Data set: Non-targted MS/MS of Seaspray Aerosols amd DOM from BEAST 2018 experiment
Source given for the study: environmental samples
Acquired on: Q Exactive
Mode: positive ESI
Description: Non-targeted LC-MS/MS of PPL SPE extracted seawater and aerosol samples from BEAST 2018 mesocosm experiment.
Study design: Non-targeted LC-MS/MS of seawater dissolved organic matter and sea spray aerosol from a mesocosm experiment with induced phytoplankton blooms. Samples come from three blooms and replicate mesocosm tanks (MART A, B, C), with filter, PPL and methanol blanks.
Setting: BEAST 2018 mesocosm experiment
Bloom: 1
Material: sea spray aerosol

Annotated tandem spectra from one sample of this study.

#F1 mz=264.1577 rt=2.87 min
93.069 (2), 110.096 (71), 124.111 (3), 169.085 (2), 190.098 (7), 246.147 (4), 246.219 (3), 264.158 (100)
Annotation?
The ion is C15H22NO3+. (p = 1.00).
Fragment ions: m/z 110.096 C7H12N+; m/z 190.098 C12H14O2+•; m/z 246.147 C15H20NO2+; m/z 264.158 C15H22NO3+ (precursor)

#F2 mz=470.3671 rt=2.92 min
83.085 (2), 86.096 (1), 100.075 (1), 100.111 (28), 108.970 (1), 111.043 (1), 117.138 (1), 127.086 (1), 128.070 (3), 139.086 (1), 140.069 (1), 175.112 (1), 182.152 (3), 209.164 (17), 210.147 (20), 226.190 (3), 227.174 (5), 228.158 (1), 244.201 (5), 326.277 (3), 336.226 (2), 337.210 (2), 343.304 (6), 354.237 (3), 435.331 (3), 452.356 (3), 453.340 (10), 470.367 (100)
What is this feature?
C24H48N5O4+; most likely C24H47N5O4 as [M+H]+. No structure assigned. (p = 0.99).
Fragment ions: m/z 83.085 C6H11+; m/z 100.111 C6H14N+; m/z 111.043 C6H7O2+; m/z 128.070 C6H10NO2+; m/z 182.152 C11H20NO+; m/z 209.164 C12H21N2O+; m/z 210.147 C12H20NO2+; m/z 226.190 C12H24N3O+; m/z 227.174 C12H23N2O2+; m/z 228.158 C12H22NO3+; m/z 244.201 C12H26N3O2+; m/z 326.277 C18H36N3O2+; m/z 343.304 C18H39N4O2+; m/z 354.237 C18H32N3O4+; m/z 435.331 C24H43N4O3+; m/z 452.356 C24H46N5O3+; m/z 453.340 C24H45N4O4+; m/z 470.367 C24H48N5O4+ (precursor)

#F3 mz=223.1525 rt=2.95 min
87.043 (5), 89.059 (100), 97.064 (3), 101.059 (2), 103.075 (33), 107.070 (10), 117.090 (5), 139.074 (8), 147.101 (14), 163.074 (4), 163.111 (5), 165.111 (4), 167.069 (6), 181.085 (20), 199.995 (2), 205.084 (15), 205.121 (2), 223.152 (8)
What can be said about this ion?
C10H23O5+; most likely C10H22O5 as [M+H]+. No structure assigned. Class: Organooxygen compounds. (p = 0.95).
Ranked candidates for C10H22O5 [M+H]+: CC(O)COC(C)COCCOCCO (in silico): 16%; 2-[2-[2-(2-hydroxyethoxy)ethoxy]propoxy]propan-1-ol, CC(CO)OCC(C)OCCOCCO: 8%; CC(CO)OC(C)COCCOCCO (in silico): 3%; not listed: 73%
Fragment ions: m/z 87.043 C4H7O2+; m/z 89.059 C4H9O2+; m/z 103.075 C5H11O2+; m/z 107.070 C4H11O3+; m/z 117.090 C6H13O2+; m/z 139.074 C8H11O2+; m/z 147.101 C7H15O3+; m/z 165.111 C7H17O4+; m/z 223.152 C10H23O5+ (precursor)

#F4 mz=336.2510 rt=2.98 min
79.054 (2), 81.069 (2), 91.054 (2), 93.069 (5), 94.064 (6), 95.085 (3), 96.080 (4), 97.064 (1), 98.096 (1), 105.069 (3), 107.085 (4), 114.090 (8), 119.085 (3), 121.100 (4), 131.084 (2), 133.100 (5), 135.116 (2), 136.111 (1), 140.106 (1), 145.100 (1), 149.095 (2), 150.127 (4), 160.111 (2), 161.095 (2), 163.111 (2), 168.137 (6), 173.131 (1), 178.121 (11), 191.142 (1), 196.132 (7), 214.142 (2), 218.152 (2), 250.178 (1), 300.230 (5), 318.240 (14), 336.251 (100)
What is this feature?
The ion is C20H34NO3+. (p = 1.00).
Fragment ions: m/z 79.054 C6H7+; m/z 81.069 C6H9+; m/z 91.054 C7H7+; m/z 93.069 C7H9+; m/z 94.064 C6H8N+; m/z 95.085 C7H11+; m/z 96.080 C6H10N+; m/z 97.064 C6H9O+; m/z 98.096 C6H12N+; m/z 105.069 C8H9+; m/z 107.085 C8H11+; m/z 114.090 C6H12NO+; m/z 119.085 C9H11+; m/z 121.100 C9H13+; m/z 131.084 C10H11+; m/z 133.100 C10H13+; m/z 135.116 C10H15+; m/z 136.111 C9H14N+; m/z 140.106 C8H14NO+; m/z 145.100 C11H13+; m/z 149.095 C10H13O+; m/z 150.127 C10H16N+; m/z 160.111 C11H14N+; m/z 161.095 C11H13O+; m/z 163.111 C11H15O+; m/z 168.137 C10H18NO+; m/z 173.131 C13H17+; m/z 178.121 C11H16NO+; m/z 191.142 C13H19O+; m/z 196.132 C11H18NO2+; m/z 214.142 C11H20NO3+; m/z 218.152 C14H20NO+; m/z 250.178 C15H24NO2+; m/z 300.230 C20H30NO+; m/z 318.240 C20H32NO2+; m/z 336.251 C20H34NO3+ (precursor)

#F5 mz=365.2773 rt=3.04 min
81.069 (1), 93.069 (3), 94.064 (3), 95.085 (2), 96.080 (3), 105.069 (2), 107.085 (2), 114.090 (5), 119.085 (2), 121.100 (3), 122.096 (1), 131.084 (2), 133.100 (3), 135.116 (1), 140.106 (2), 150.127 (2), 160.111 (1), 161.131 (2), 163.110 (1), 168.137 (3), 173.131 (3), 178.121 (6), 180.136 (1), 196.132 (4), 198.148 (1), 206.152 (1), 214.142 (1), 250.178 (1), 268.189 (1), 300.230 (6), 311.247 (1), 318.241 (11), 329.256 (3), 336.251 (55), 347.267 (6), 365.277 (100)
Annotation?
C21H37N2O3+; most likely C21H36N2O3 as [M+H]+. No structure assigned. (p = 0.88).
Fragment ions: m/z 93.069 C7H9+; m/z 94.064 C6H8N+; m/z 96.080 C6H10N+; m/z 114.090 C6H12NO+; m/z 121.100 C9H13+; m/z 133.100 C10H13+; m/z 168.137 C10H18NO+; m/z 173.131 C13H17+; m/z 178.121 C11H16NO+; m/z 196.132 C11H18NO2+; m/z 300.230 C20H30NO+; m/z 318.241 C20H32NO2+; m/z 329.256 C21H33N2O+; m/z 336.251 C20H34NO3+; m/z 347.267 C21H35N2O2+; m/z 365.277 C21H37N2O3+ (precursor)

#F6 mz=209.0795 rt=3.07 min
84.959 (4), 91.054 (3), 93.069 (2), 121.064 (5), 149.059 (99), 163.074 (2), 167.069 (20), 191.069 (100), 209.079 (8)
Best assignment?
The ion is C11H13O4+. (p = 1.00).
Fragment ions: m/z 121.064 C8H9O+; m/z 149.059 C9H9O2+; m/z 167.069 C9H11O3+; m/z 191.069 C11H11O3+; m/z 209.079 C11H13O4+ (precursor)

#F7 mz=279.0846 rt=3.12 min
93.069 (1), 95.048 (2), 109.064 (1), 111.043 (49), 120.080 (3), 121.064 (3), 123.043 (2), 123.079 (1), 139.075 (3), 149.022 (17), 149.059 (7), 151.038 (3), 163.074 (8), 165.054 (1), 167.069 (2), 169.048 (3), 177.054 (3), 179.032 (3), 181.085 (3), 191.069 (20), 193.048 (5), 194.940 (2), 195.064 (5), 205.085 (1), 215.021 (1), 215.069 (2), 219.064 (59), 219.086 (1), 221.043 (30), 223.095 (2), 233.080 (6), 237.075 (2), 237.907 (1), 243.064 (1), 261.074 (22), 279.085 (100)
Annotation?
C14H15O6+; most likely C14H14O6 as [M+H]+. No structure assigned. (p = 0.95).
Fragment ions: m/z 111.043 C6H7O2+; m/z 121.064 C8H9O+; m/z 139.075 C8H11O2+; m/z 149.022 C8H5O3+; m/z 149.059 C9H9O2+; m/z 151.038 C8H7O3+; m/z 163.074 C10H11O2+; m/z 167.069 C9H11O3+; m/z 169.048 C8H9O4+; m/z 177.054 C10H9O3+; m/z 179.032 C9H7O4+; m/z 181.085 C10H13O3+; m/z 191.069 C11H11O3+; m/z 193.048 C10H9O4+; m/z 195.064 C10H11O4+; m/z 219.064 C12H11O4+; m/z 221.043 C11H9O5+; m/z 233.080 C13H13O4+; m/z 261.074 C14H13O5+; m/z 279.085 C14H15O6+ (precursor)

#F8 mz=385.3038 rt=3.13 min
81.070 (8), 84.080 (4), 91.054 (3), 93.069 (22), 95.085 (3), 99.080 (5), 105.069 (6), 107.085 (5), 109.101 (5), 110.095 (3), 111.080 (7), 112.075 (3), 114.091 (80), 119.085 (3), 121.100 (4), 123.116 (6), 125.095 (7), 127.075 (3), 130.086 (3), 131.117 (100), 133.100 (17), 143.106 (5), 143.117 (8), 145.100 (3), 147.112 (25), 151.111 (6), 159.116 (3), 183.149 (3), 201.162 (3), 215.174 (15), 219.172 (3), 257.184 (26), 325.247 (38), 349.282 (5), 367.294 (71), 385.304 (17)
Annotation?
C21H41N2O4+; most likely C21H40N2O4 as [M+H]+. No structure assigned. (p = 0.85).
Fragment ions: m/z 81.070 C6H9+; m/z 84.080 C5H10N+; m/z 93.069 C7H9+; m/z 99.080 C6H11O+; m/z 105.069 C8H9+; m/z 107.085 C8H11+; m/z 109.101 C8H13+; m/z 111.080 C7H11O+; m/z 114.091 C6H12NO+; m/z 123.116 C9H15+; m/z 125.095 C8H13O+; m/z 131.117 C6H15N2O+; m/z 133.100 C10H13+; m/z 143.106 C8H15O2+; m/z 143.117 C7H15N2O+; m/z 147.112 C6H15N2O2+; m/z 151.111 C10H15O+; m/z 215.174 C11H23N2O2+; m/z 257.184 C13H25N2O3+; m/z 325.247 C18H33N2O3+; m/z 349.282 C21H37N2O2+; m/z 367.294 C21H39N2O3+; m/z 385.304 C21H41N2O4+ (precursor)

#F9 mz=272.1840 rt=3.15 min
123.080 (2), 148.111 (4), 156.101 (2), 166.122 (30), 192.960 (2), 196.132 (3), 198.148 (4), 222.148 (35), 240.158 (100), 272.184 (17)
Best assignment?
C14H26NO4+; most likely C14H25NO4 as [M+H]+. No structure assigned. (p = 0.87).
Fragment ions: m/z 148.111 C10H14N+; m/z 166.122 C10H16NO+; m/z 222.148 C13H20NO2+; m/z 240.158 C13H22NO3+; m/z 272.184 C14H26NO4+ (precursor)

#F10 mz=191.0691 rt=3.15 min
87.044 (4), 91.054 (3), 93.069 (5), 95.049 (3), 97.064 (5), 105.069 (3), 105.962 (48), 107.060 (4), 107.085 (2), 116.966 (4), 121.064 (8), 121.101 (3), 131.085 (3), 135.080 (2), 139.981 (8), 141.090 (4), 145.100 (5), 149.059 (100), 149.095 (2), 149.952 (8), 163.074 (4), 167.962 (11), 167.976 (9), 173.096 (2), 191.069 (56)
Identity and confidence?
The ion is C11H11O3+. (p = 0.95).
Fragment ions: m/z 87.044 C4H7O2+; m/z 93.069 C7H9+; m/z 121.064 C8H9O+; m/z 149.059 C9H9O2+; m/z 163.074 C10H11O2+; m/z 191.069 C11H11O3+ (precursor)

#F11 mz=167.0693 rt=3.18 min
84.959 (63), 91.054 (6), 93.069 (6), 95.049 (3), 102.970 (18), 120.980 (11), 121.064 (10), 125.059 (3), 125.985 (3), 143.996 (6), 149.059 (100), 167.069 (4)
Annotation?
Paeonol, COc1ccc(C(C)=O)c(O)c1 or a close isomer (C9H10O3, [M+H]+). Class: Organooxygen compounds. (p = 0.96).
Ranked candidates for C9H10O3 [M+H]+: Paeonol, COc1ccc(C(C)=O)c(O)c1: 40%; 2'-Hydroxy-5'-methoxyacetophenone, COc1ccc(O)c(C(C)=O)c1: 5%; COc1cccc(O)c1C(C)=O: 3%; not listed: 52%
Fragment ions: m/z 91.054 C7H7+; m/z 93.069 C7H9+; m/z 121.064 C8H9O+; m/z 149.059 C9H9O2+; m/z 167.069 C9H11O3+ (precursor)

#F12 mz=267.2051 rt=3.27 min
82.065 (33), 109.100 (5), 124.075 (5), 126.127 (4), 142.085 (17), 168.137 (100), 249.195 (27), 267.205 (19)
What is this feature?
C15H27N2O2+; most likely C15H26N2O2 as [M+H]+. No structure assigned. (p = 0.73).
Fragment ions: m/z 82.065 C5H8N+; m/z 109.100 C8H13+; m/z 124.075 C7H10NO+; m/z 126.127 C8H16N+; m/z 142.085 C7H12NO2+; m/z 168.137 C10H18NO+; m/z 249.195 C15H25N2O+; m/z 267.205 C15H27N2O2+ (precursor)
